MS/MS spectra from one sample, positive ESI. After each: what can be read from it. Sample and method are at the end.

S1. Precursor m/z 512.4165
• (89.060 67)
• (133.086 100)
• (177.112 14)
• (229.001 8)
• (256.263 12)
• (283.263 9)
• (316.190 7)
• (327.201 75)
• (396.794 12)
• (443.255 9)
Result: Ion C26H58NO8+, likely [M+NH4]+ of C26H54O8; structure open. Likely class: Organooxygen compounds. Confidence 0.93.
Annotated peaks: m/z 89.060 C4H9O2+; m/z 133.086 C6H13O3+; m/z 177.112 C8H17O4+; m/z 256.263 C16H34NO+; m/z 327.201 C14H31O8+ (loss of C12H27N)
Chance of each structure for C26H54O8 [M+NH4]+: Dodecylheptaglycol, CCCCCCCCCCCCOCCOCCOCCOCCOCCOCCOCCO, p=0.30; CCCCCCCCCCC(C)OCCOCCOCCOCCOCCOCCOCCO (in silico), p=0.05; something else, p=0.65

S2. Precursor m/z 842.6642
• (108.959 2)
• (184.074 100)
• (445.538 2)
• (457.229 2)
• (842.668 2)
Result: phosphatidylcholine; PC 40:2; C48H92NO8P; [M+H]+. Sum composition; the individual chains are not resolved.
Annotated peaks: m/z 184.074 C5H15NO4P+; m/z 842.668 C48H93NO8P+ (precursor)

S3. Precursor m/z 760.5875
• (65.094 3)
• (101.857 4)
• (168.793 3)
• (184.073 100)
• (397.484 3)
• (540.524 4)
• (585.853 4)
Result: Fragments are those of a phosphatidylcholine. Mass fits PC 34:1, C42H82NO8P, as [M+H]+.
Annotated peaks: m/z 184.073 C5H15NO4P+

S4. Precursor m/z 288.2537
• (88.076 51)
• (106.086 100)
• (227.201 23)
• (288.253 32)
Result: [M+H]+ of C16H33NO3: Lauryl diethanolamide, CCCCCCCCCCCC(=O)N(CCO)CCO, or an isomer much like it. Likely class: Fatty Acyls. Confidence 0.99.
Annotated peaks: m/z 88.076 C4H10NO+; m/z 106.086 C4H12NO2+ (loss of C12H22O); m/z 227.201 C14H27O2+ (loss of C2H7NO); m/z 288.253 C16H34NO3+ (precursor)
Chance of each structure for C16H33NO3 [M+H]+: Lauryl diethanolamide, CCCCCCCCCCCC(=O)N(CCO)CCO, p=0.16; something else, p=0.84

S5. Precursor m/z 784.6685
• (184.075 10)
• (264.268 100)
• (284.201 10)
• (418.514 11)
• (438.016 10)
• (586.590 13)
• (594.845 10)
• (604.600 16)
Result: Fragments are those of a hexosylceramide. Mass fits HexCer 18:1;O2/22:0, C46H89NO8, as [M+H]+.
Annotated peaks: m/z 264.268 C18H34N+; m/z 284.201 C19H26NO+

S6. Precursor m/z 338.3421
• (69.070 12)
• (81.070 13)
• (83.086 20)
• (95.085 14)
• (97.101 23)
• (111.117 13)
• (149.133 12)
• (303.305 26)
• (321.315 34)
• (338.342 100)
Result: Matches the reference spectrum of FA 22:1 amide: C22H43NO, ion [M+H]+. Compound class: fatty acid amide.
Annotated peaks: m/z 69.070 C5H9+; m/z 81.070 C6H9+; m/z 83.086 C6H11+; m/z 95.085 C7H11+; m/z 97.101 C7H13+; m/z 111.117 C8H15+; m/z 149.133 C11H17+ (loss of C11H27NO); m/z 303.305 C22H39+ (loss of H2O + NH3); m/z 321.315 C22H41O+ (loss of NH3); m/z 338.342 C22H44NO+ (precursor)

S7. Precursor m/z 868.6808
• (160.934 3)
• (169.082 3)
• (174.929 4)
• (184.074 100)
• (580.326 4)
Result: [M+H]+ of PC 42:3, C50H94NO8P (rule-based lipid annotation). Sum composition; the individual chains are not resolved.
Annotated peaks: m/z 184.074 C5H15NO4P+

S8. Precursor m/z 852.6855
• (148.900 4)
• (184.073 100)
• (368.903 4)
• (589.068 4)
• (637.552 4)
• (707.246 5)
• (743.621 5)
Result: ether phosphatidylcholine; PC O-42:4; C50H94NO7P; [M+H]+. Sum composition; the individual chains are not resolved.
Annotated peaks: m/z 184.073 C5H15NO4P+; m/z 637.552 C36H78O6P+

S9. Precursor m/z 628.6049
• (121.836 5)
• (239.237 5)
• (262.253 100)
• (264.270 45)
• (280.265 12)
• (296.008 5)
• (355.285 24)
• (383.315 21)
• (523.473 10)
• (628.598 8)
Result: Fragments are those of a ceramide. Mass fits Cer 42:3;O2, C42H79NO3, as [M+H-H2O]+.
Annotated peaks: m/z 239.237 C16H31O+; m/z 262.253 C18H32N+; m/z 264.270 C18H34N+; m/z 280.265 C18H34NO+; m/z 628.598 C42H78NO2+ (precursor)

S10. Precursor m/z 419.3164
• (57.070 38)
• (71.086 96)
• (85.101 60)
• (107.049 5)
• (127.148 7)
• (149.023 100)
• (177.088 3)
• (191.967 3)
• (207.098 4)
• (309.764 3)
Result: Level 4: C26H42O4 | [M+H]+.
Annotated peaks: m/z 57.070 C4H9+; m/z 71.086 C5H11+; m/z 85.101 C6H13+; m/z 107.049 C7H7O+; m/z 127.148 C9H19+; m/z 149.023 C8H5O3+

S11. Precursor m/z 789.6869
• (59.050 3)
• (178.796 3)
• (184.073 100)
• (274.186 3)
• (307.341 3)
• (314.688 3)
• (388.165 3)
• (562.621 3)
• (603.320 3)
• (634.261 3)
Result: Fragments are those of a sphingomyelin. Mass fits SM 40:0;O2, C45H93N2O6P, as [M+H]+. Sum composition; the individual chains are not resolved.
Annotated peaks: m/z 184.073 C5H15NO4P+

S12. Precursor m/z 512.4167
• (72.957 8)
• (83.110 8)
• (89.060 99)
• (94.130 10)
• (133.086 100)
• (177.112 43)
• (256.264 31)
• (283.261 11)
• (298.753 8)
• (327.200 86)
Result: Composition C26H58NO8+; not identified further. Likely class: Organooxygen compounds. Confidence 0.99.
Annotated peaks: m/z 89.060 C4H9O2+; m/z 133.086 C6H13O3+; m/z 177.112 C8H17O4+; m/z 256.264 C16H34NO+; m/z 327.200 C14H31O8+ (loss of C12H27N)

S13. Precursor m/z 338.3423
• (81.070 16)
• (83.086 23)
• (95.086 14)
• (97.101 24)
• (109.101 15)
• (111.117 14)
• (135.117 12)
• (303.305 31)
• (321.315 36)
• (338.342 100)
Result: C22H43NO, seen as [M+H]+: FA 22:1 amide. Class: fatty acid amide.
Annotated peaks: m/z 81.070 C6H9+; m/z 83.086 C6H11+; m/z 95.086 C7H11+; m/z 97.101 C7H13+; m/z 109.101 C8H13+; m/z 111.117 C8H15+; m/z 135.117 C10H15+; m/z 303.305 C22H39+ (loss of H2O + NH3); m/z 321.315 C22H41O+ (loss of NH3); m/z 338.342 C22H44NO+ (precursor)

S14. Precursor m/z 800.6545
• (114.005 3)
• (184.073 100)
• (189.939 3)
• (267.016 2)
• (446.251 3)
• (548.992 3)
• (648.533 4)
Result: ether phosphatidylcholine; PC O-38:2; C46H90NO7P; [M+H]+. Only the total of carbons and double bonds is known.
Annotated peaks: m/z 184.073 C5H15NO4P+

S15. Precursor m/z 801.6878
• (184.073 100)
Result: [M+H]+ of SM 41:1;O2, C46H93N2O6P (rule-based lipid annotation). Sum composition; the individual chains are not resolved.
Annotated peaks: m/z 184.073 C5H15NO4P+

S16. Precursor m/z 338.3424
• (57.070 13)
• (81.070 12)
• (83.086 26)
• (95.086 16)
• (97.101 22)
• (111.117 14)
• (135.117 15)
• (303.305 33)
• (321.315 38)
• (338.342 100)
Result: [M+H]+ of FA 22:1 amide, C22H43NO; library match, given at the level the spectrum supports. (fatty acid amide).
Annotated peaks: m/z 57.070 C4H9+; m/z 81.070 C6H9+; m/z 83.086 C6H11+; m/z 95.086 C7H11+; m/z 97.101 C7H13+; m/z 111.117 C8H15+; m/z 135.117 C10H15+; m/z 303.305 C22H39+ (loss of H2O + NH3); m/z 321.315 C22H41O+ (loss of NH3); m/z 338.342 C22H44NO+ (precursor)

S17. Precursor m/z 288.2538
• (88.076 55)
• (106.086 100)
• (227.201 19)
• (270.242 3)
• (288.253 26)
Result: C16H33NO3, seen as [M+H]+. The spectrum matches Lauryl diethanolamide, CCCCCCCCCCCC(=O)N(CCO)CCO (MSI level 2). Chain isomers are possible. Class: Lipids and lipid-like molecules / Fatty Acyls. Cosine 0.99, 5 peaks.
Annotated peaks: m/z 88.076 C4H10NO+; m/z 106.086 C4H12NO2+ (loss of C12H22O); m/z 227.201 C14H27O2+ (loss of C2H7NO); m/z 270.242 C16H32NO2+ (loss of H2O); m/z 288.253 C16H34NO3+ (precursor)

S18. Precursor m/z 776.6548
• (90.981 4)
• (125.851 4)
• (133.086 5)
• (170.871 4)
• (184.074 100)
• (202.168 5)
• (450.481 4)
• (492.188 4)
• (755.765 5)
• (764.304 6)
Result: ether phosphatidylcholine; PC O-36:0; C44H90NO7P; [M+H]+. Only the total of carbons and double bonds is known.
Annotated peaks: m/z 184.074 C5H15NO4P+

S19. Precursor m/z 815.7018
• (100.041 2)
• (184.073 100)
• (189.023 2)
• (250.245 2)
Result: SM 42:1;O2, C47H95N2O6P, [M+H]+; sphingomyelin by its class-specific fragments.
Annotated peaks: m/z 184.073 C5H15NO4P+

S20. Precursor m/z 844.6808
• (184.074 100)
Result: Fragments are those of a phosphatidylcholine. Mass fits PC 40:1, C48H94NO8P, as [M+H]+. Sum composition; the individual chains are not resolved.
Annotated peaks: m/z 184.074 C5H15NO4P+

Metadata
Source: Homo sapiens
Mass spectrometer: Thermo Q Exactive Orbitrap
This injection: extract: butanol-methanol 1:1; strain: 22Rv1; material: prostate cancer cells; genotype: THEM6 knockout 1 (CRISPR); chromatography: Reversed phase; Acquity CSH C18 (100 x 2.1mm, 1.7um); condition: 22rv1_T6_KO1
Project: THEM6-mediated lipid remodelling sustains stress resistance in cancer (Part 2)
